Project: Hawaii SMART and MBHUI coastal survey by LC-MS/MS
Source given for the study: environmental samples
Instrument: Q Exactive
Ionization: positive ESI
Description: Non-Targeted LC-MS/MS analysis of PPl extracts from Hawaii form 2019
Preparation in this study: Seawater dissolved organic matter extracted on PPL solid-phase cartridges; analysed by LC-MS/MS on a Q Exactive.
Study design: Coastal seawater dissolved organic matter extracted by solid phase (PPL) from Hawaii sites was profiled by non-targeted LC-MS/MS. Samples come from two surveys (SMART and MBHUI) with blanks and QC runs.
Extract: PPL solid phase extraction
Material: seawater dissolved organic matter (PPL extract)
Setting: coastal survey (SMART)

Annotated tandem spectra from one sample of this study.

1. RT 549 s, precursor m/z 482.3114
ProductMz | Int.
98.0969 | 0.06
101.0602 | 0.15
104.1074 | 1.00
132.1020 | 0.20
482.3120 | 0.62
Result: The ion is best explained as C26H44NO7+.
Peaks: 98.0969 C6H12N+; 101.0602 C5H9O2+; 104.1074 C5H14NO+; 132.1020 C6H14NO2+; 482.3120 C26H44NO7+ precursor

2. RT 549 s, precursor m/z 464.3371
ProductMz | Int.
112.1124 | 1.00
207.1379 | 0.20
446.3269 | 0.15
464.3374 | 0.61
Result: Ion formula probably C27H46NO5+. Likely class: Steroids and steroid derivatives.
Peaks: 112.1124 C7H14N+; 207.1379 C13H19O2+; 446.3269 C27H44NO4+; 464.3374 C27H46NO5+ precursor

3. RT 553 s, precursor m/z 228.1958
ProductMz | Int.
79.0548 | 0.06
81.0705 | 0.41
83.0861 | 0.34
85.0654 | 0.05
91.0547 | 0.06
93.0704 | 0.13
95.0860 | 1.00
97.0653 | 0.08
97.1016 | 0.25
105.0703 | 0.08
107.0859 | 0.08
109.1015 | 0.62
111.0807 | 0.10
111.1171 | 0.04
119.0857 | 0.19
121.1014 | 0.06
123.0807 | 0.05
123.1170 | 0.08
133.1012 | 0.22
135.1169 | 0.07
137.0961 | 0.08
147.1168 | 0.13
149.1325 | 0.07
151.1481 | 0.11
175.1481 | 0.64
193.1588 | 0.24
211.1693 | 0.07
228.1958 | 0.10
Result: Composition C13H26NO2+; not identified further. Likely class: Fatty Acyls.
Peaks: 79.0548 C6H7+; 81.0705 C6H9+; 83.0861 C6H11+; 85.0654 C5H9O+; 91.0547 C7H7+; 93.0704 C7H9+; 95.0860 C7H11+; 97.0653 C6H9O+; 97.1016 C7H13+; 105.0703 C8H9+; 107.0859 C8H11+; 109.1015 C8H13+; 111.0807 C7H11O+; 111.1171 C8H15+; 119.0857 C9H11+; 121.1014 C9H13+; 123.0807 C8H11O+; 123.1170 C9H15+; 133.1012 C10H13+; 135.1169 C10H15+; 147.1168 C11H15+; 149.1325 C11H17+; 151.1481 C11H19+; 175.1481 C13H19+; 193.1588 C13H21O+; 211.1693 C13H23O2+; 228.1958 C13H26NO2+ precursor

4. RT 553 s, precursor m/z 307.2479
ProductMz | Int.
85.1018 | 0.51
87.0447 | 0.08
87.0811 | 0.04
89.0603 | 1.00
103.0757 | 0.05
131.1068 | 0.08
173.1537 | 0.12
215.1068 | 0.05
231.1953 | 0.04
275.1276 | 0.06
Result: Ion C16H35O5+, likely [M+H]+ of C16H34O5; structure open.
Candidates for C16H34O5 [M+H]+, with the chance of each: CCCCCCCCOCCOCCOCCOCCO (0.13); 1-[2-[2-[2-(2-ethoxyethoxy)ethoxy]ethoxy]ethoxy]hexane, CCCCCCOCCOCCOCCOCCOCC (0.04); not listed (0.83)
Peaks: 85.1018 C6H13+; 87.0447 C4H7O2+; 87.0811 C5H11O+; 89.0603 C4H9O2+; 103.0757 C5H11O2+; 131.1068 C7H15O2+; 173.1537 C10H21O2+; 231.1953 C13H27O3+

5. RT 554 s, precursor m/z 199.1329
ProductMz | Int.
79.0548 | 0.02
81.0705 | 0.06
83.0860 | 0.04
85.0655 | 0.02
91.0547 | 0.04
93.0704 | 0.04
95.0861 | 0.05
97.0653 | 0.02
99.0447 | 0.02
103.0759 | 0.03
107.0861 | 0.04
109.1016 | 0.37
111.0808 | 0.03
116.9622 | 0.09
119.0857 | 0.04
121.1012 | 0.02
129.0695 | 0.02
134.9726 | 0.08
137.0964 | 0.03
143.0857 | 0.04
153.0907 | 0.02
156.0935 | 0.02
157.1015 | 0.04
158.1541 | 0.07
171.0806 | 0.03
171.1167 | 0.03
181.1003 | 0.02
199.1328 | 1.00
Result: Composition C11H19O3+; not identified further.
Peaks: 79.0548 C6H7+; 81.0705 C6H9+; 83.0860 C6H11+; 85.0655 C5H9O+; 91.0547 C7H7+; 93.0704 C7H9+; 95.0861 C7H11+; 97.0653 C6H9O+; 99.0447 C5H7O2+; 103.0759 C5H11O2+; 107.0861 C8H11+; 109.1016 C8H13+; 111.0808 C7H11O+; 119.0857 C9H11+; 121.1012 C9H13+; 129.0695 C10H9+; 137.0964 C9H13O+; 153.0907 C9H13O2+; 199.1328 C11H19O3+ precursor

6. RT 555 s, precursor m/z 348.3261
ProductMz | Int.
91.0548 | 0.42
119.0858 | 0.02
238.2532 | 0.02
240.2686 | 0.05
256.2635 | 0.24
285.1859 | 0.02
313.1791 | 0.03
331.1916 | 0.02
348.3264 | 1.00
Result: Composition C23H42NO+; not identified further.
Peaks: 91.0548 C7H7+; 119.0858 C9H11+; 238.2532 C16H32N+; 240.2686 C16H34N+; 256.2635 C16H34NO+; 348.3264 C23H42NO+ precursor

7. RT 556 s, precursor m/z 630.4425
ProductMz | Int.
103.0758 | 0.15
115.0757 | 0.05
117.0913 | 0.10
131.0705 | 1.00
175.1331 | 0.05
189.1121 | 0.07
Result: Ion C30H64NO12+, likely [M+NH4]+ of C30H60O12; structure open.
Candidates for C30H60O12 [M+NH4]+, with the chance of each: CC(O)COC(C)COC(C)COC(C)COC(C)COC(C)COC(C)COC(C)COC(C)COC(C)C(=O)O (in silico) (0.09); CC(O)COC(C)COC(C)COC(C)COC(C)COC(C)COC(C)COC(C)COC(C)COCCC(=O)O (0.06); not listed (0.85)
Peaks: 103.0758 C5H11O2+; 115.0757 C6H11O2+; 117.0913 C6H13O2+; 131.0705 C6H11O3+; 175.1331 C9H19O3+; 189.1121 C9H17O4+

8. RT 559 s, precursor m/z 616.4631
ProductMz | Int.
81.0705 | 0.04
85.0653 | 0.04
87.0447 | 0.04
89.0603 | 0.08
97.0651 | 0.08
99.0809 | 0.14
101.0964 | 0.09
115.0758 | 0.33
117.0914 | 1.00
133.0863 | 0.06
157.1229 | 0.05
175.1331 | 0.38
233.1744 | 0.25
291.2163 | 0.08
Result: PPG (10), CC(O)COC(C)COC(C)COC(C)COC(C)COC(C)COC(C)COC(C)COC(C)COC(C)CO or a close isomer (C30H62O11, [M+NH4]+).
Candidates for C30H62O11 [M+NH4]+, with the chance of each: PPG (10), CC(O)COC(C)COC(C)COC(C)COC(C)COC(C)COC(C)COC(C)COC(C)COC(C)CO (0.47); CC(O)COC(C)COC(C)COC(C)COC(C)COCC(C)OCC(C)OCC(C)OCC(C)OCC(C)O (0.10); not listed (0.43)
Peaks: 81.0705 C6H9+; 85.0653 C5H9O+; 87.0447 C4H7O2+; 89.0603 C4H9O2+; 97.0651 C6H9O+; 99.0809 C6H11O+; 101.0964 C6H13O+; 115.0758 C6H11O2+; 117.0914 C6H13O2+; 133.0863 C6H13O3+; 157.1229 C9H17O2+; 175.1331 C9H19O3+; 233.1744 C12H25O4+; 291.2163 C15H31O5+

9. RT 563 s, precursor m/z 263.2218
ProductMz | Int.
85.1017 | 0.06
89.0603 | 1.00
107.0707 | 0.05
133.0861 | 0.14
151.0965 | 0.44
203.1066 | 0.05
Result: Ion C14H31O4+, likely [M+H]+ of C14H30O4; structure open.
Candidates for C14H30O4 [M+H]+, with the chance of each: 2-[2-(2-octoxyethoxy)ethoxy]ethanol, CCCCCCCCOCCOCCOCCO (0.14); not listed (0.86)
Peaks: 85.1017 C6H13+; 107.0707 C4H11O3+; 151.0965 C6H15O4+

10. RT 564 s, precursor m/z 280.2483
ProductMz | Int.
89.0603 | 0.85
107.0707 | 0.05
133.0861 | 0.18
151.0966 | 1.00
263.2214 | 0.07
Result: Ion C14H34NO4+, likely [M+NH4]+ of C14H30O4; structure open. Likely class: Organooxygen compounds.
Candidates for C14H30O4 [M+NH4]+, with the chance of each: 2-[2-(2-octoxyethoxy)ethoxy]ethanol, CCCCCCCCOCCOCCOCCO (0.43); not listed (0.57)
Peaks: 107.0707 C4H11O3+; 151.0966 C6H15O4+; 263.2214 C14H31O4+

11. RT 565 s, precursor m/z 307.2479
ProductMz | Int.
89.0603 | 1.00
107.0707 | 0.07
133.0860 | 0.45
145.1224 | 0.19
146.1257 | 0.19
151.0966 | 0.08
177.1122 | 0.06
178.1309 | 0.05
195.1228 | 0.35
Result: Ion C16H35O5+, likely [M+H]+ of C16H34O5; structure open.
Candidates for C16H34O5 [M+H]+, with the chance of each: CCCCCCCCOCCOCCOCCOCCO (0.28); not listed (0.72)
Peaks: 89.0603 C4H9O2+; 107.0707 C4H11O3+; 133.0860 C6H13O3+; 145.1224 C8H17O2+; 151.0966 C6H15O4+; 177.1122 C8H17O4+; 195.1228 C8H19O5+

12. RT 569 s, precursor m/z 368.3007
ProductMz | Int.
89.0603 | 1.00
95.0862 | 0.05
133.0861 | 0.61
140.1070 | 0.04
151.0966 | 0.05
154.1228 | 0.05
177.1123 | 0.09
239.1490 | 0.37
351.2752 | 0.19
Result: Ion C18H42NO6+, likely [M+NH4]+ of C18H38O6; structure open. Likely class: Organooxygen compounds.
Candidates for C18H38O6 [M+NH4]+, with the chance of each: 3,6,9,12,15-Pentaoxatricosan-1-ol, CCCCCCCCOCCOCCOCCOCCOCCO (0.43); not listed (0.57)
Peaks: 89.0603 C4H9O2+; 95.0862 C7H11+; 133.0861 C6H13O3+; 151.0966 C6H15O4+; 154.1228 C9H16NO+; 177.1123 C8H17O4+; 239.1490 C10H23O6+; 351.2752 C18H39O6+
